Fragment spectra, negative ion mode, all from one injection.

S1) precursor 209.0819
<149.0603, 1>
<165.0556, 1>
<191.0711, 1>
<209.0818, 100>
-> The ion is C11H13O4-.
Peak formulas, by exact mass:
  149.0603: C9H9O2- loss of C2H4O2
  165.0556: C9H9O3- loss of C2H4O
  191.0711: C11H11O3- loss of H2O
  209.0818: C11H13O4- precursor

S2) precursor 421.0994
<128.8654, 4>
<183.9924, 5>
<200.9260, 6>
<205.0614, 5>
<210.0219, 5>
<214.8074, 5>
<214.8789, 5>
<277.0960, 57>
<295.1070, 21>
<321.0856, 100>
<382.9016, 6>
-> No confident match or formula.

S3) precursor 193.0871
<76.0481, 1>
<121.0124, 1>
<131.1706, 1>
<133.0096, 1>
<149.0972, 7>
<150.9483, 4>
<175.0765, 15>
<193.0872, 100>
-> Ion C11H13O3-, likely [M-H]- of C11H14O3; structure open.
Ranked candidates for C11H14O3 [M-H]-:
  Galiellalactone, CC1C=C2C(=O)OC3CCC(C1)C23O, p=0.42
  1-methyl-3-oxatricyclo[5.2.2.02,6]undecane-4,8-dione, CC12CCC(C(=O)C1)C1CC(=O)OC12, p=0.03
  something else, p=0.55
Peak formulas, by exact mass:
  149.0972: C10H13O- loss of CO2
  175.0765: C11H11O2- loss of H2O
  193.0872: C11H13O3- precursor

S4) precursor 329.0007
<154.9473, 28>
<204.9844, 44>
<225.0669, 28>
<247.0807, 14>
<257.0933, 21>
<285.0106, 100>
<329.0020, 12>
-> Ion C12H10ClN2O5S-, likely [M-H]- of C12H11ClN2O5S; structure open. Likely class: Benzene and substituted derivatives.
Ranked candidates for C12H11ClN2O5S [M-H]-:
  2-chloro-4-(furan-2-ylmethylamino)-5-sulfamoylbenzoic acid, NS(=O)(=O)c1cc(C(=O)O)c(Cl)cc1NCc1ccco1, p=0.07
  4-chloro-2-(furan-2-ylmethylamino)-6-sulfamoylbenzoic acid, NS(=O)(=O)c1cc(Cl)cc(NCc2ccco2)c1C(=O)O, p=0.04
  something else, p=0.89
Peak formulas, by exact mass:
  204.9844: C6H6ClN2O2S-
  285.0106: C11H10ClN2O3S- loss of CO2
  329.0020: C12H10ClN2O5S- precursor

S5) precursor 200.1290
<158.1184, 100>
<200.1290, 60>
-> Ion C10H18NO3-, likely [M-H]- of C10H19NO3; structure open.
Ranked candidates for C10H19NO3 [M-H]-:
  N-Acetylaminooctanoic acid, CCCCCCC(NC(C)=O)C(=O)O, p=0.43
  2-acetamido-6-methylheptanoic acid, CC(=O)NC(CCCC(C)C)C(=O)O, p=0.05
  2-acetamido-5,5-dimethylhexanoic acid, CC(=O)NC(CCC(C)(C)C)C(=O)O, p=0.04
  something else, p=0.48
Peak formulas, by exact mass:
  158.1184: C8H16NO2- loss of C2H2O
  200.1290: C10H18NO3- precursor

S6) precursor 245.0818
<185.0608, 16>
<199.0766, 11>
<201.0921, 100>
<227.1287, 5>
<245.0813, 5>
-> The ion is C14H13O4-.
Peak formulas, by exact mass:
  185.0608: C12H9O2- loss of C2H4O2
  199.0766: C13H11O2- loss of CH2O2
  201.0921: C13H13O2- loss of CO2
  245.0813: C14H13O4- precursor

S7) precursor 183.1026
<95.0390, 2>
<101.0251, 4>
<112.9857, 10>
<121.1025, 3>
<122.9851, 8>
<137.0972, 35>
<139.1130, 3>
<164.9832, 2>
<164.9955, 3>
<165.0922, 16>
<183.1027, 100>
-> The ion is C10H15O3-. May be an in-source fragment.
Peak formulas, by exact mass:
  101.0251: C4H5O3- loss of C6H10
  121.1025: C9H13- loss of CH2O3
  137.0972: C9H13O- loss of CH2O2
  139.1130: C9H15O- loss of CO2
  165.0922: C10H13O2- loss of H2O
  183.1027: C10H15O3- precursor

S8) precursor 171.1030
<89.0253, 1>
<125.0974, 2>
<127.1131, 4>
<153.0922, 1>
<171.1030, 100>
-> The ion is C9H15O3-.
Peak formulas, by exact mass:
  89.0253: C3H5O3- loss of C6H10
  125.0974: C8H13O- loss of CH2O2
  127.1131: C8H15O- loss of CO2
  153.0922: C9H13O2- loss of H2O
  171.1030: C9H15O3- precursor

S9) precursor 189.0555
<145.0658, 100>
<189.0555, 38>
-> Ion C11H9O3-, likely [M-H]- of C11H10O3; structure open.
Peak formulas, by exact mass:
  145.0658: C10H9O- loss of CO2
  189.0555: C11H9O3- precursor

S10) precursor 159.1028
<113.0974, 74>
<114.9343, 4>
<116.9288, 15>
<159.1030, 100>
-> 2-Hydroxyoctanoic acid, C8H16O3, [M-H]-, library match (level 2). SMILES CCCCCCC(O)C(=O)O In shorthand, FA 8:0;O. Belongs to Organic acids and derivatives > Hydroxy acids and derivatives.
Peak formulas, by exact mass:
  113.0974: C7H13O- loss of CH2O2
  159.1030: C8H15O3- precursor

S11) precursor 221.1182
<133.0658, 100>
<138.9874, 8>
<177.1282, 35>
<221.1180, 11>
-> Ion C13H17O3-, likely [M-H]- of C13H18O3; structure open.
Peak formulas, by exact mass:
  133.0658: C9H9O- loss of C4H8O2
  177.1282: C12H17O- loss of CO2
  221.1180: C13H17O3- precursor

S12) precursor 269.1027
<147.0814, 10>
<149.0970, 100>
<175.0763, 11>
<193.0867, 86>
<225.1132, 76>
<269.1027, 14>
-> Ion C13H17O6-, likely [M-H]- of C13H18O6; structure open.
Peak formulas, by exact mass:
  147.0814: C10H11O-
  149.0970: C10H13O-
  175.0763: C11H11O2- loss of C2H6O4
  193.0867: C11H13O3- loss of C2H4O3
  225.1132: C12H17O4- loss of CO2
  269.1027: C13H17O6- precursor

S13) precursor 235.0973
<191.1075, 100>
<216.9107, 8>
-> Ion C13H15O4-, likely [M-H]- of C13H16O4; structure open.
Ranked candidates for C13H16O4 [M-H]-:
  Ibuprofen carboxy acid, CC(Cc1ccc(C(C)C(=O)O)cc1)C(=O)O, p=0.11
  something else, p=0.89
Peak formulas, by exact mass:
  191.1075: C12H15O2- loss of CO2

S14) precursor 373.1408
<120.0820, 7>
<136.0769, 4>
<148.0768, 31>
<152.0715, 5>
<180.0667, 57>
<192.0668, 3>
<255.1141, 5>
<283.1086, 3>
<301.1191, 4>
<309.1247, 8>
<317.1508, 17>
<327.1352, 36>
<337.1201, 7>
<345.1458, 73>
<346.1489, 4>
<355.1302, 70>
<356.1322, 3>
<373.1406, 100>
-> The ion is C19H21N2O6-.
Peak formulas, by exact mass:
  120.0820: C8H10N-
  136.0769: C8H10NO-
  148.0768: C9H10NO-
  152.0715: C8H10NO2-
  180.0667: C9H10NO3-
  192.0668: C10H10NO3-
  255.1141: C15H15N2O2-
  283.1086: C16H15N2O3- loss of C3H6O3
  301.1191: C16H17N2O4- loss of C3H4O2
  309.1247: C18H17N2O3- loss of CH2O2 + H2O
  317.1508: C17H21N2O4- loss of C2O2
  327.1352: C18H19N2O4- loss of CH2O2
  337.1201: C19H17N2O4- loss of 2 H2O
  345.1458: C18H21N2O5- loss of CO
  355.1302: C19H19N2O5- loss of H2O
  373.1406: C19H21N2O6- precursor

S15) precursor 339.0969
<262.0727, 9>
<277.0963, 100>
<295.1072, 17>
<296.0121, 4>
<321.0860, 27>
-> Best formula C16H15F3N2O3 as [M-H]-; not identified further.
Peak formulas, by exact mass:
  277.0963: C15H12F3N2- loss of CH2O3
  295.1072: C15H14F3N2O- loss of CO2
  321.0860: C16H12F3N2O2- loss of H2O

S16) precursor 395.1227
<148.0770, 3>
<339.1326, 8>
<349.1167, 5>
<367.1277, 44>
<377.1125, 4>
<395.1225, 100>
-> The ion is C19H20N2NaO6-. Another ion of the same compound would help confirm this.
Peak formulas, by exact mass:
  148.0770: C9H10NO-
  339.1326: C17H20N2NaO4- loss of C2O2
  349.1167: C18H18N2NaO4- loss of CH2O2
  367.1277: C18H20N2NaO5- loss of CO
  377.1125: C19H18N2NaO5- loss of H2O
  395.1225: C19H20N2NaO6- precursor

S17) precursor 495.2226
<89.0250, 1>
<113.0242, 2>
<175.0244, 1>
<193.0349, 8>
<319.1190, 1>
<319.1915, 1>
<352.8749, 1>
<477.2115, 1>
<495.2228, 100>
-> Ion C25H35O10-, likely [M-H]- of C25H36O10; structure open.
Ranked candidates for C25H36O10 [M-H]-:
  Atractyligenin 2-glucuronide, C=C1C2CCC3C4(C)CC(OC5OC(C(=O)O)C(O)C(O)C5O)CC(C(=O)O)C4CCC3(C2)C1O, p=0.31
  something else, p=0.69
Peak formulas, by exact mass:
  89.0250: C3H5O3-
  113.0242: C5H5O3-
  175.0244: C6H7O6-
  193.0349: C6H9O7-
  319.1190: C17H19O6-
  319.1915: C19H27O4-
  477.2115: C25H33O9- loss of H2O
  495.2228: C25H35O10- precursor

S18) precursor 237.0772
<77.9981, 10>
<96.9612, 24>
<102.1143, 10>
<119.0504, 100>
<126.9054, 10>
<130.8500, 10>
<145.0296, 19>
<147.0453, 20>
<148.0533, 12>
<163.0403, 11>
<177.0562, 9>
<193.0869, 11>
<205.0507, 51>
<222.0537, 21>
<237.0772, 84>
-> The ion is C12H13O5-.
Peak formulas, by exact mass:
  119.0504: C8H7O-
  145.0296: C9H5O2- loss of C3H8O3
  147.0453: C9H7O2- loss of C3H6O3
  148.0533: C9H8O2-•
  163.0403: C9H7O3- loss of C3H6O2
  177.0562: C10H9O3- loss of C2H4O2
  193.0869: C11H13O3- loss of CO2
  205.0507: C11H9O4- loss of CH4O
  222.0537: C11H10O5-•
  237.0772: C12H13O5- precursor

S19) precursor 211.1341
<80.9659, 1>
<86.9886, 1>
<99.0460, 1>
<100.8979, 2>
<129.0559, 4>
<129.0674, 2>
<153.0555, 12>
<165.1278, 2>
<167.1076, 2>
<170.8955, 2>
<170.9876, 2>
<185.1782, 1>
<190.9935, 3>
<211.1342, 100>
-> The ion is C12H19O3-.
Peak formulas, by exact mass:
  99.0460: C5H7O2-
  129.0559: C6H9O3- loss of C6H10
  153.0555: C8H9O3- loss of C4H10
  165.1278: C11H17O- loss of CH2O2
  167.1076: C10H15O2- loss of C2H4O
  211.1342: C12H19O3- precursor

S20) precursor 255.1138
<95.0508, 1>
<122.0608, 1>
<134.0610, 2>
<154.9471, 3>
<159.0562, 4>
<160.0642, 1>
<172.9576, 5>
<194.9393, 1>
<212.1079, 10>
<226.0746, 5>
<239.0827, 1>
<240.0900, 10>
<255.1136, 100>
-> Ion C15H15N2O2-, likely [M-H]- of C15H16N2O2; structure open.
Peak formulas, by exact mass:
  95.0508: C6H7O-
  122.0608: C7H8NO-
  134.0610: C8H8NO-
  159.0562: C9H7N2O- loss of C6H8O
  212.1079: C14H14NO- loss of HNCO
  226.0746: C13H10N2O2-•
  239.0827: C14H11N2O2- loss of CH4
  240.0900: C14H12N2O2-•
  255.1136: C15H15N2O2- precursor
